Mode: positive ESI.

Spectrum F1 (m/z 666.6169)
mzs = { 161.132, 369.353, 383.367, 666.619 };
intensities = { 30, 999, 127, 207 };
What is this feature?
CE 18:2, C45H76O2, [M+NH4]+; cholesteryl ester by its class-specific fragments. Double-bond position and branching are not determined. RT 10.9 min.
Peak formulas, by exact mass: 369.353: C27H45+; 383.367: C28H47+; 666.619: C45H80NO2+ precursor

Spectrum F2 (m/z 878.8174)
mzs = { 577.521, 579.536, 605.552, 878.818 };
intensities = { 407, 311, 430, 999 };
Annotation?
triacylglycerol; TG 52:1; C55H104O6; [M+NH4]+. Only the total of carbons and double bonds is known. RT 10.9 min.
Peak formulas, by exact mass: 577.521: C37H69O4+; 579.536: C37H71O4+; 605.552: C39H73O4+; 878.818: C55H108NO6+ precursor

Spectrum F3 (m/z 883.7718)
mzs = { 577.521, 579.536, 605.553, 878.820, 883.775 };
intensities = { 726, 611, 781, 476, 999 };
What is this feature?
Ion formula probably C55H104NaO6+. RT 10.9 min.

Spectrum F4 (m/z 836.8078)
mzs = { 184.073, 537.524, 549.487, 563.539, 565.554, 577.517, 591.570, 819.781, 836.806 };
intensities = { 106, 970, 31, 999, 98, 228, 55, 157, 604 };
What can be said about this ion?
Ion formula probably C53H106NO5+. RT 11.0 min.
Peak formulas, by exact mass: 537.524: C35H69O3+; 563.539: C37H71O3+; 565.554: C37H73O3+; 591.570: C39H75O3+; 819.781: C53H103O5+ loss of NH3; 836.806: C53H106NO5+ precursor

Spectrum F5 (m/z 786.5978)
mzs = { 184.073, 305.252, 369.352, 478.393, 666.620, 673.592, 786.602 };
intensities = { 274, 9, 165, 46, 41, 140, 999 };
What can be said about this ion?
phosphatidylcholine; PC 36:2; C44H84NO8P; [M+H]+. Sum composition; the individual chains are not resolved. RT 11.1 min.
Peak formulas, by exact mass: 369.352: C27H45+; 673.592: C40H82O5P+; 786.602: C44H85NO8P+ precursor

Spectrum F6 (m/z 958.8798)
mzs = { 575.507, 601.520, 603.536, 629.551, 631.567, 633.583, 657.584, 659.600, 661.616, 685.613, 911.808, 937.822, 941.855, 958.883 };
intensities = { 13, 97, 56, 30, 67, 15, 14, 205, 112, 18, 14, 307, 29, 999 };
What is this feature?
Level 3: TG 58:3 | C61H112O6 | [M+NH4]+. RT 11.1 min.
Peak formulas, by exact mass: 575.507: C37H67O4+; 601.520: C39H69O4+; 603.536: C39H71O4+; 629.551: C41H73O4+; 631.567: C41H75O4+; 633.583: C41H77O4+; 657.584: C43H77O4+; 659.600: C43H79O4+; 661.616: C43H81O4+; 685.613: C45H81O4+; 941.855: C61H113O6+ loss of NH3; 958.883: C61H116NO6+ precursor

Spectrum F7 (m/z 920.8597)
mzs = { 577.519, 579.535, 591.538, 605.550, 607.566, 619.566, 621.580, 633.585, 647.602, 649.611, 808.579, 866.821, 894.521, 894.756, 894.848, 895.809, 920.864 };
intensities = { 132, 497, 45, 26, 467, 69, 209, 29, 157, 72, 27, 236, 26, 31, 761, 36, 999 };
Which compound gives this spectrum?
The ion is C58H114NO6+. Likely class: Glycerolipids. RT 11.2 min.
Peak formulas, by exact mass: 577.519: C37H69O4+; 579.535: C37H71O4+; 591.538: C38H71O4+; 607.566: C39H75O4+; 619.566: C40H75O4+; 621.580: C40H77O4+; 647.602: C42H79O4+; 649.611: C42H81O4+; 866.821: C54H108NO6+ loss of C4H6; 894.848: C56H112NO6+ loss of C2H2; 920.864: C58H114NO6+ precursor

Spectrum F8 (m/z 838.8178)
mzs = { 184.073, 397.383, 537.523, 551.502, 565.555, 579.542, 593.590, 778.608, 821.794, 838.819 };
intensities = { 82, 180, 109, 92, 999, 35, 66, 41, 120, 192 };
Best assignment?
Ion formula probably C53H108NO5+. RT 11.3 min.
Peak formulas, by exact mass: 397.383: C29H49+; 537.523: C35H69O3+; 565.555: C37H73O3+; 593.590: C39H77O3+; 821.794: C53H105O5+ loss of NH3; 838.819: C53H108NO5+ precursor

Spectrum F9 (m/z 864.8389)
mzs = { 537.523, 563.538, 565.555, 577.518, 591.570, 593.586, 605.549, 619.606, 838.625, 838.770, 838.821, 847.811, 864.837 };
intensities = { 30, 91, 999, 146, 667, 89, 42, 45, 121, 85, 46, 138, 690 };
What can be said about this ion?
Ion formula probably C55H110NO5+. RT 11.3 min.
Peak formulas, by exact mass: 563.538: C37H71O3+; 565.555: C37H73O3+; 591.570: C39H75O3+; 593.586: C39H77O3+; 619.606: C41H79O3+; 838.821: C53H108NO5+ loss of C2H2; 847.811: C55H107O5+ loss of NH3; 864.837: C55H110NO5+ precursor

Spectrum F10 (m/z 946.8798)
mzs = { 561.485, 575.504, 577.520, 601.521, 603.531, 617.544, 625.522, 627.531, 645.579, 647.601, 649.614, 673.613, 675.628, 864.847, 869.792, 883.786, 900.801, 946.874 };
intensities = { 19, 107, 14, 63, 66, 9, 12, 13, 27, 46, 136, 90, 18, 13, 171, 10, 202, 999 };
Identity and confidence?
Lipid: TG 57:2 (C60H112O6, [M+NH4]+). RT 11.3 min.
Peak formulas, by exact mass: 561.485: C36H65O4+; 575.504: C37H67O4+; 577.520: C37H69O4+; 645.579: C42H77O4+; 647.601: C42H79O4+; 649.614: C42H81O4+; 673.613: C44H81O4+; 675.628: C44H83O4+; 869.792: C57H105O5+ loss of C3H11NO; 946.874: C60H116NO6+ precursor

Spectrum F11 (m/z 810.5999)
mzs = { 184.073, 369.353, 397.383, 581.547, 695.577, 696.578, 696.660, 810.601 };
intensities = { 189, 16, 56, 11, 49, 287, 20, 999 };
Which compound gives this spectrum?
Lipid: PC 38:4 (C46H84NO8P, [M+H]+). Sum composition; the individual chains are not resolved. RT 11.3 min.
Peak formulas, by exact mass: 369.353: C27H45+; 397.383: C29H49+; 695.577: C42H80O5P+; 810.601: C46H85NO8P+ precursor

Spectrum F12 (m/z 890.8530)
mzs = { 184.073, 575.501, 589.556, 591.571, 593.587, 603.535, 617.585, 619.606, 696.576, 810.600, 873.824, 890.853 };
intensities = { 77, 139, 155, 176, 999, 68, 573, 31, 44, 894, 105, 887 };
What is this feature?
Ion formula probably C57H112NO5+. RT 11.3 min.
Peak formulas, by exact mass: 589.556: C39H73O3+; 591.571: C39H75O3+; 593.587: C39H77O3+; 617.585: C41H77O3+; 873.824: C57H109O5+ loss of NH3; 890.853: C57H112NO5+ precursor

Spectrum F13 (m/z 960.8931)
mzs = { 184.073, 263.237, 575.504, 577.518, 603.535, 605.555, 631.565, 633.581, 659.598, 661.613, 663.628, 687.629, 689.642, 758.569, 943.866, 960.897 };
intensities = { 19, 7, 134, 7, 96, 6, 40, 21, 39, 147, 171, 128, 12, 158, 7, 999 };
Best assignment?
[M+NH4]+ of TG 58:2, C61H114O6 (rule-based lipid annotation). RT 11.4 min.
Peak formulas, by exact mass: 263.237: C18H31O+; 575.504: C37H67O4+; 577.518: C37H69O4+; 603.535: C39H71O4+; 631.565: C41H75O4+; 633.581: C41H77O4+; 659.598: C43H79O4+; 661.613: C43H81O4+; 663.628: C43H83O4+; 687.629: C45H83O4+; 689.642: C45H85O4+; 943.866: C61H115O6+ loss of NH3; 960.897: C61H118NO6+ precursor

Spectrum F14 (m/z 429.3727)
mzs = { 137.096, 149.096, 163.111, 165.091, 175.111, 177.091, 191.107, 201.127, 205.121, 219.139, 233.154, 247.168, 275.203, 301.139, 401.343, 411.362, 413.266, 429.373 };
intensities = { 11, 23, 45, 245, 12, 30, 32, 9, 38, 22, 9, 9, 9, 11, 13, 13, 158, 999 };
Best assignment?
The ion is C29H49O2+. Likely class: Prenol lipids. RT 11.4 min.
Structure candidates, most likely first: 12% Cc1c(C)c2c(c(C)c1O)C=CC(C)(CCCC(C)CCCC(C)CCCC(C)C)O2 as [M+H]+; 9% Tocopherylquinone, CC1=C(C)C(=O)C(CCC(C)(O)CCCC(C)CCCC(C)CCCC(C)C)=C(C)C1=O as [M+H-H2O]+; 4% Cc1c(C)c2c(c(C)c1O)CCC(C)(CCCC(C)CCCC(C)CCCC(C)(C)O)O2 as [M+H-H2O]+; 3% 13-hydroxy-alpha-tocopherol, Cc1c(C)c2c(c(C)c1O)CCC(C)(CCCC(C)CCCC(C)CCCC(C)CO)O2 as [M+H-H2O]+; 72% none of these
Peak formulas, by exact mass: 137.096: C9H13O+; 149.096: C10H13O+; 165.091: C10H13O2+; 175.111: C12H15O+; 177.091: C11H13O2+; 191.107: C12H15O2+; 219.139: C14H19O2+; 401.343: C27H45O2+ loss of C2H4; 411.362: C29H47O+ loss of H2O; 429.373: C29H49O2+ precursor

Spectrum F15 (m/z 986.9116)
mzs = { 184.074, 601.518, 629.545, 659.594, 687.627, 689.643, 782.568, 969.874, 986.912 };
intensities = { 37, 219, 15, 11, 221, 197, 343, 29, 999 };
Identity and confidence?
[M+NH4]+ of TG 60:3, C63H116O6 (rule-based lipid annotation). RT 11.4 min.
Peak formulas, by exact mass: 601.518: C39H69O4+; 687.627: C45H83O4+; 689.643: C45H85O4+; 986.912: C63H120NO6+ precursor

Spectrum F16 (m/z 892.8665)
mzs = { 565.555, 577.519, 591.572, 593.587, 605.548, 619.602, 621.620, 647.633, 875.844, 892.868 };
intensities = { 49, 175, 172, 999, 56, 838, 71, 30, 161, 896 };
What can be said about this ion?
Ion formula probably C57H114NO5+. RT 11.6 min.
Peak formulas, by exact mass: 565.555: C37H73O3+; 591.572: C39H75O3+; 593.587: C39H77O3+; 619.602: C41H79O3+; 621.620: C41H81O3+; 875.844: C57H111O5+ loss of NH3; 892.868: C57H114NO5+ precursor

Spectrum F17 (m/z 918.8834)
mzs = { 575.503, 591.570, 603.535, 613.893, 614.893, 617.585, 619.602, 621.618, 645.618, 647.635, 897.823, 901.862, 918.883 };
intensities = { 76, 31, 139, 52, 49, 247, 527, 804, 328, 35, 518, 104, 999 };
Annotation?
Ion formula probably C59H116NO5+. RT 11.6 min.
Peak formulas, by exact mass: 617.585: C41H77O3+; 619.602: C41H79O3+; 621.618: C41H81O3+; 645.618: C43H81O3+; 647.635: C43H83O3+; 901.862: C59H113O5+ loss of NH3; 918.883: C59H116NO5+ precursor

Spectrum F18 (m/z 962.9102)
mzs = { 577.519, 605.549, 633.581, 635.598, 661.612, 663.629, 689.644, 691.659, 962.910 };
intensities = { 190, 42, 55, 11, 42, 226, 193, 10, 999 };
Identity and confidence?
[M+NH4]+ of TG 58:1, C61H116O6 (rule-based lipid annotation). Only the total of carbons and double bonds is known. RT 11.7 min.
Peak formulas, by exact mass: 577.519: C37H69O4+; 605.549: C39H73O4+; 633.581: C41H77O4+; 635.598: C41H79O4+; 661.612: C43H81O4+; 663.629: C43H83O4+; 689.644: C45H85O4+; 691.659: C45H87O4+; 962.910: C61H120NO6+ precursor

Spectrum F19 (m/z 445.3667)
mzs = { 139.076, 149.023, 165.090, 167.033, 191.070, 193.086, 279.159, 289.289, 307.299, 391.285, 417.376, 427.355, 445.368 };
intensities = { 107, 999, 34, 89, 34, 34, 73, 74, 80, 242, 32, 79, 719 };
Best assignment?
Ion formula probably C29H49O3+. RT 11.8 min.
Peak formulas, by exact mass: 139.076: C8H11O2+; 149.023: C8H5O3+; 289.289: C21H37+; 307.299: C21H39O+; 427.355: C29H47O2+ loss of H2O; 445.368: C29H49O3+ precursor

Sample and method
Organism or sample type: Mus musculus
Preparation in this study: Plasma from 10-month-old offspring analysed by untargeted QTOF LC-MS; pooled plasma, experiment pool and lipid standard runs included.
Time: 10 months
Treatment: maternal Western high-fat diet, no BPA
Material: plasma
Data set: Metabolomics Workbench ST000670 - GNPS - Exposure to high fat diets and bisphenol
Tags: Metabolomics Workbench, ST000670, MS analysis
